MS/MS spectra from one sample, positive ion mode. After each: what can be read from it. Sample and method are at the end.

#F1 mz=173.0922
> 95.012; 33
> 109.078; 50 C6H9N2+
> 110.074; 110
> 111.088; 39
> 112.076; 982 C6H10NO+
> 116.070; 1000 C5H10NO2+
> 117.078; 116
> 129.108; 55
> 130.083; 34
> 158.081; 47
> 171.104; 37
> 173.091; 191 C7H13N2O3+ (precursor)
Assignment: Glycyl-L-proline, NCC(=O)N1CCCC1C(=O)O or a close isomer (C7H12N2O3, [M+H]+). (p = 0.96). RT 82 s.
Chance of each structure for C7H12N2O3 [M+H]+: Glycyl-L-proline, NCC(=O)N1CCCC1C(=O)O: 0.96; not listed: 0.04

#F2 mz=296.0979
> 97.027; 162 C5H5O2+
> 112.041; 357 C5H6NO2+
> 113.041; 67
> 122.060; 107 C7H8NO+
> 127.039; 88 C6H7O3+
> 128.034; 167 C5H6NO3+
> 134.045; 178 C4H8NO4+
> 142.050; 79 C6H8NO3+
> 143.058; 332
> 144.062; 115
> 146.046; 105 C5H8NO4+
> 148.041; 141 C8H6NO2+
> 150.058; 83
> 152.035; 146 C7H6NO3+
> 152.070; 68 C8H10NO2+
> 154.049; 307 C7H8NO3+
> 155.084; 82
> 161.070; 272
> 166.050; 334 C8H8NO3+
> 170.045; 162 C7H8NO4+
> 170.081; 79 C8H12NO3+
> 172.058; 104 C7H10NO4+
> 178.050; 83 C9H8NO3+
> 182.044; 127 C8H8NO4+
> 194.046; 457 C9H8NO4+
> 196.059; 209 C9H10NO4+
> 200.053; 363
> 212.055; 584 C9H10NO5+
> 214.072; 334 C9H12NO5+
> 218.064; 290 C8H12NO6+
> 232.081; 356 C9H14NO6+
> 233.084; 117
> 242.066; 193 C10H12NO6+
> 260.077; 1000 C10H14NO7+
> 261.081; 107
> 278.089; 274 C10H16NO8+
Assignment: Likely formula C10H17NO9 ([M+H]+, ion C10H18NO9+). Likely class: Carboxylic acids and derivatives. (p = 0.97). RT 104 s.
Chance of each structure for C10H17NO9 [M+H]+: O=C(O)CC(NCC(=O)C(O)C(O)C(O)CO)C(=O)O: 0.18; not listed: 0.82

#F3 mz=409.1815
> 130.050; 43 C5H8NO3+
> 148.061; 72 C5H10NO4+
> 150.091; 526 C9H12NO+
> 151.091; 68
> 154.087; 77 C8H12NO2+
> 162.094; 31
> 164.107; 38
> 168.102; 33
> 180.100; 180 C10H14NO2+
> 182.118; 198 C10H16NO2+
> 196.097; 38
> 198.112; 334 C10H16NO3+
> 216.087; 89 C9H14NO5+
> 216.124; 803 C10H18NO4+
> 217.126; 112
> 225.125; 38
> 226.071; 158
> 229.114; 34
> 231.111; 53
> 247.130; 137 C10H19N2O5+
> 257.121; 32
> 274.092; 66 C11H16NO7+
> 279.136; 65 C14H19N2O4+
> 307.130; 57 C15H19N2O5+
> 309.144; 32
> 325.140; 1000 C15H21N2O6+
> 326.143; 116
> 327.149; 32
> 337.143; 40
> 355.148; 189 C16H23N2O7+
> 356.151; 39
> 371.147; 72
> 373.160; 418 C16H25N2O8+
> 374.167; 84
> 391.173; 130 C16H27N2O9+
> 392.174; 32
Assignment: Likely formula C16H28N2O10 ([M+H]+, ion C16H29N2O10+). (p = 0.93). RT 135 s.
Chance of each structure for C16H28N2O10 [M+H]+: N-(1-deoxyfructos-1-yl)-valyl-glutamate, CC(C)C(NCC1(O)OCC(O)C(O)C1O)C(=O)NC(CCC(=O)O)C(=O)O: 0.11; N-(1-deoxyfructos-1-yl)-isoleucyl-aspartate, CCC(C)C(NCC1(O)OCC(O)C(O)C1O)C(=O)NC(CC(=O)O)C(=O)O: 0.03; CC(C)C(NCC(=O)C(O)C(O)C(O)CO)C(=O)NC(CCC(=O)O)C(=O)O (in silico): 0.03; not listed: 0.83

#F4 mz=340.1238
> 97.028; 182 C5H5O2+
> 114.054; 134 C5H8NO2+
> 122.062; 88 C7H8NO+
> 127.083; 98
> 132.065; 174 C5H10NO3+
> 142.048; 201 C6H8NO3+
> 143.061; 102
> 144.065; 230 C6H10NO3+
> 145.059; 99
> 148.077; 98 C9H10NO+
> 152.073; 148
> 156.063; 109
> 161.068; 182
> 164.075; 145
> 170.081; 169 C8H12NO3+
> 172.056; 109
> 178.073; 240
> 188.087; 98
> 190.071; 292 C7H12NO5+
> 194.084; 104
> 205.081; 90
> 207.113; 144
> 208.112; 130
> 210.075; 260 C10H12NO4+
> 212.090; 115
> 238.072; 211 C11H12NO5+
> 240.081; 137
> 244.130; 92
> 256.083; 1000 C11H14NO6+
> 257.087; 135
> 258.099; 438 C11H16NO6+
> 276.110; 343 C11H18NO7+
> 287.100; 94
> 291.153; 96
> 304.101; 568 C12H18NO8+
> 322.113; 285 C12H20NO9+
Assignment: Likely formula C12H21NO10 ([M+H]+, ion C12H22NO10+). (p = 0.99). RT 161 s.

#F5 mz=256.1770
> 97.084; 29
> 98.061; 124 C5H8NO+
> 99.045; 31
> 99.066; 73
> 109.097; 27
> 112.088; 22
> 113.093; 31
> 115.086; 26
> 124.111; 80 C8H14N+
> 125.072; 41 C6H9N2O+
> 125.114; 33
> 127.087; 43 C6H11N2O+
> 140.080; 20
> 152.106; 96
> 155.080; 26
> 156.132; 21
> 160.896; 23
> 165.079; 20
> 167.185; 29
> 168.113; 20
> 168.150; 36
> 169.090; 26
> 169.133; 403 C9H17N2O+
> 169.183; 29
> 170.138; 161
> 195.112; 121 C10H15N2O2+
> 196.099; 26
> 196.143; 48 C10H18N3O+
> 197.129; 1000 C10H17N2O2+
> 198.132; 241
> 211.145; 46
> 238.150; 21
> 239.136; 34
> 240.091; 23
> 256.179; 141 C11H22N5O2+ (precursor)
Assignment: Likely formula C11H21N5O2 ([M+H]+, ion C11H22N5O2+). (p = 0.95). RT 377 s.
Chance of each structure for C11H21N5O2 [M+H]+: CC(C)C1NC(=O)C(CCCNC(=N)N)NC1=O (in silico): 0.17; not listed: 0.83

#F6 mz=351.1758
> 96.041; 88
> 107.087; 64 C8H11+
> 108.045; 345 C6H6NO+
> 122.056; 53
> 132.100; 322
> 133.098; 53 C5H13N2O2+
> 136.071; 58
> 138.059; 108
> 140.070; 155 C7H10NO2+
> 143.118; 115 C7H15N2O+
> 144.121; 63
> 148.069; 54
> 152.073; 60
> 155.130; 54
> 156.061; 84
> 170.082; 53 C8H12NO3+
> 178.967; 64
> 189.088; 136 C7H13N2O4+
> 189.122; 82 C8H17N2O3+
> 192.987; 68
> 205.126; 70
> 221.128; 375 C12H17N2O2+
> 222.129; 61
> 223.078; 60
> 237.132; 53 C10H21O6+
> 249.120; 75
> 251.136; 64
> 255.132; 56 C12H19N2O4+
> 267.133; 1000 C13H19N2O4+
> 268.142; 216
> 269.150; 127 C13H21N2O4+
> 289.892; 59
> 293.146; 54
> 297.142; 114
> 315.152; 185 C14H23N2O6+
> 316.164; 65
Assignment: Likely formula C14H26N2O8 ([M+H]+, ion C14H27N2O8+). Likely class: Carboxylic acids and derivatives. (p = 0.92). RT 411 s.
Chance of each structure for C14H26N2O8 [M+H]+: CC(C)CC(NC(=O)CNCC(=O)C(O)C(O)C(O)CO)C(=O)O (in silico): 0.08; CCC(C)C(NC(=O)CNCC(=O)C(O)C(O)C(O)CO)C(=O)O (in silico): 0.06; not listed: 0.86

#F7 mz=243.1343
> 129.064; 51 C5H9N2O2+
> 141.064; 33
> 151.122; 473 C9H15N2+
> 152.125; 61
> 181.096; 34
> 197.128; 1000 C10H17N2O2+
> 198.134; 185
> 243.135; 178 C11H19N2O4+ (precursor)
Assignment: Likely formula C11H18N2O4 ([M+H]+, ion C11H19N2O4+). Likely class: Carboxylic acids and derivatives. (p = 0.95). RT 533 s.
Chance of each structure for C11H18N2O4 [M+H]+: CC(C)CC(NC(CCC#N)C(=O)O)C(=O)O (in silico): 0.11; CC(C)CC(NC1=NC(C(=O)O)CC1)C(=O)O (in silico): 0.03; not listed: 0.86

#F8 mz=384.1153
> 136.063; 83
> 148.060; 23
> 162.078; 183 C7H8N5+
> 188.055; 131
> 192.051; 135
> 206.068; 89
> 234.061; 160
> 235.066; 31
> 252.073; 1000 C9H10N5O4+ (piece *n1cnc2c(NC(CC(=O)O)C(=O)O)ncnc21)
> 253.076; 121
> 384.113; 35 C14H18N5O8+ (precursor)
Assignment: [M+H]+, C14H17N5O8, O=C(O)CC(Nc1ncnc2c1ncn2C1OC(CO)C(O)C1O)C(=O)O, S-N6-succinyladenosine [level 2]. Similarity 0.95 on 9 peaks. RT 548 s.

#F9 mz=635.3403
> 116.073; 20
> 167.119; 31
> 181.095; 45
> 183.149; 38
> 195.112; 65 C10H15N2O2+
> 197.130; 29
> 199.108; 28
> 201.120; 20
> 209.095; 41
> 211.141; 44 C6H19N4O4+
> 217.118; 417
> 218.123; 28
> 294.179; 24
> 296.159; 71
> 314.171; 1000 C14H24N3O5+
> 315.175; 164
> 316.179; 22
> 391.234; 60
> 419.227; 47
> 427.252; 34
> 617.322; 32
Assignment: Likely formula C30H46N6O9 ([M+H]+, ion C30H47N6O9+). (p = 0.91). RT 562 s.
Chance of each structure for C30H46N6O9 [M+H]+: CC(C)CC(NC(=O)C1CCCN1C(=O)C1CCC(=O)N1)C(=O)N1CCCC1C(=O)N1CCCC1C(=O)NC(C(=O)O)C(C)O (in silico): 0.13; CCC(C)C(NC(=O)C1CCCN1C(=O)C1CCC(=O)N1)C(=O)N1CCCC1C(=O)N1CCCC1C(=O)NC(C(=O)O)C(C)O (in silico): 0.03; not listed: 0.84

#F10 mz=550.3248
> 98.063; 22
> 116.072; 50 C5H10NO2+
> 120.082; 39
> 126.055; 40
> 129.059; 21
> 136.073; 28
> 158.084; 20
> 167.116; 35
> 181.095; 31
> 183.149; 262 C10H19N2O+
> 184.149; 24
> 195.109; 75 C5H15N4O4+
> 197.128; 132 C10H17N2O2+
> 198.129; 26
> 211.145; 113 C11H19N2O2+
> 212.105; 21
> 212.146; 39
> 213.118; 21
> 225.126; 40
> 229.155; 1000 C11H21N2O3+
> 230.157; 150
> 239.139; 79 C12H19N2O3+
> 277.068; 41
> 278.067; 23
> 280.202; 24
> 293.148; 42
> 294.172; 29
> 322.176; 258
> 323.186; 61 C18H27O5+
> 326.207; 982
> 327.216; 170
> 407.267; 56
> 419.236; 24
Assignment: Likely formula C27H43N5O7 ([M+H]+, ion C27H44N5O7+). (p = 0.98). RT 590 s.

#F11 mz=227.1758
> 95.075; 44
> 98.096; 247 C6H12N+
> 112.136; 35
> 113.035; 123 C4H5N2O2+
> 114.038; 97
> 114.092; 251 C6H12NO+
> 116.070; 42 C5H10NO2+
> 119.085; 41 C9H11+
> 121.099; 52 C4H13N2O2+
> 126.055; 44 C6H8NO2+
> 126.092; 150 C7H12NO+
> 129.104; 34
> 133.064; 45
> 141.106; 69
> 151.113; 96 C10H15O+
> 152.095; 49
> 153.058; 42
> 154.159; 1000 C10H20N+
> 155.066; 39
> 155.161; 204
> 164.065; 50
> 182.153; 404 C11H20NO+
> 183.055; 35
> 183.163; 173
> 184.088; 37
> 185.076; 45
> 186.085; 41
> 188.107; 44
> 189.077; 38
> 199.183; 178
> 210.075; 74
> 211.000; 34
> 213.009; 34
> 213.036; 47
> 225.038; 61
> 227.175; 352 C12H23N2O2+ (precursor)
Assignment: Likely formula C12H22N2O2 ([M+H]+, ion C12H23N2O2+). (p = 0.94). RT 599 s.
Chance of each structure for C12H22N2O2 [M+H]+: Cyclo(L-leucyl-leucyl), CC(C)CC1NC(=O)C(CC(C)C)NC1=O: 0.49; Cyclo-(Leu-Ile), CCC(C)C1N=C(O)C(CC(C)C)N=C1O: 0.06; cyclo(L-isoleucyl-isoleucyl), CCC(C)C1NC(=O)C(C(C)CC)NC1=O: 0.05; not listed: 0.40

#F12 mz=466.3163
> 100.081; 124
> 115.079; 106
> 118.088; 97
> 136.077; 96
> 158.079; 348
> 174.095; 97
> 175.150; 107 C13H19+
> 199.144; 194
> 209.135; 304
> 210.128; 116 C15H16N+
> 211.144; 113
> 212.026; 110
> 213.163; 268 C16H21+
> 223.072; 112
> 223.150; 186 C17H19+
> 225.039; 106 C10H9O6+
> 225.158; 118
> 226.047; 178
> 227.023; 201
> 227.144; 402 C16H19O+
> 227.176; 149
> 228.147; 168
> 229.032; 137
> 241.197; 186 C18H25+
> 263.176; 111
> 293.227; 136
> 299.055; 144
> 309.253; 184
> 319.243; 537 C24H31+
> 320.256; 151 C20H34NO2+
> 337.247; 429
> 338.258; 158
> 412.285; 1000 C26H38NO3+
> 413.290; 406
> 420.188; 124
> 464.326; 106
Assignment: Ion formula C26H44NO6+; adduct and structure open. Likely class: Steroids and steroid derivatives. (p = 1.00). RT 671 s.

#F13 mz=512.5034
> 156.078; 25
> 184.064; 32
> 228.232; 148 C14H30NO+
> 229.231; 22
> 242.082; 28
> 245.228; 26
> 255.230; 20
> 256.264; 1000 C16H34NO+
> 257.266; 164
> 274.276; 110 C16H36NO2+
> 283.263; 978 C18H35O2+
> 284.268; 184
> 311.295; 81 C20H39O2+
> 312.295; 35
> 512.503; 613 C32H66NO3+ (precursor)
Assignment: Ion formula C32H66NO3+; adduct and structure open. (p = 0.99). RT 679 s.

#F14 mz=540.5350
> 102.091; 28
> 151.008; 21
> 166.088; 20
> 211.144; 27
> 217.014; 22
> 223.062; 27
> 225.040; 62
> 227.038; 29
> 231.091; 27
> 250.082; 19
> 255.141; 19
> 256.264; 826 C16H34NO+
> 257.266; 178
> 274.271; 83 C16H36NO2+
> 281.294; 26
> 282.098; 38
> 282.278; 163 C18H36NO+
> 283.037; 22
> 283.265; 427 C18H35O2+
> 284.295; 473 C18H38NO+
> 285.298; 192
> 286.008; 27
> 286.046; 21
> 299.065; 35
> 299.314; 50
> 302.305; 87 C18H40NO2+
> 303.322; 19
> 311.294; 768 C20H39O2+
> 312.299; 287
> 319.234; 20
> 323.253; 20
> 355.074; 37
> 424.206; 20
> 426.235; 22
> 503.321; 20
> 540.534; 1000 C34H70NO3+ (precursor)
Assignment: Ion formula C34H70NO3+; adduct and structure open. (p = 0.99). RT 692 s.

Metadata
Source given for the study: Colostethus panamansis
Acquired on: maXis
Study design: Bacterial isolates cultured from the skin of Panamanian rocket frogs were extracted and profiled by LC-MS/MS to map metabolites onto a 3D frog model. Isolates come from dorsal and ventral body regions of four frogs. Controls include an R2A medium blank and pure compounds.
Sample: setting: dorsal skin; extract: ethyl acetate; medium: R2A broth
Dataset: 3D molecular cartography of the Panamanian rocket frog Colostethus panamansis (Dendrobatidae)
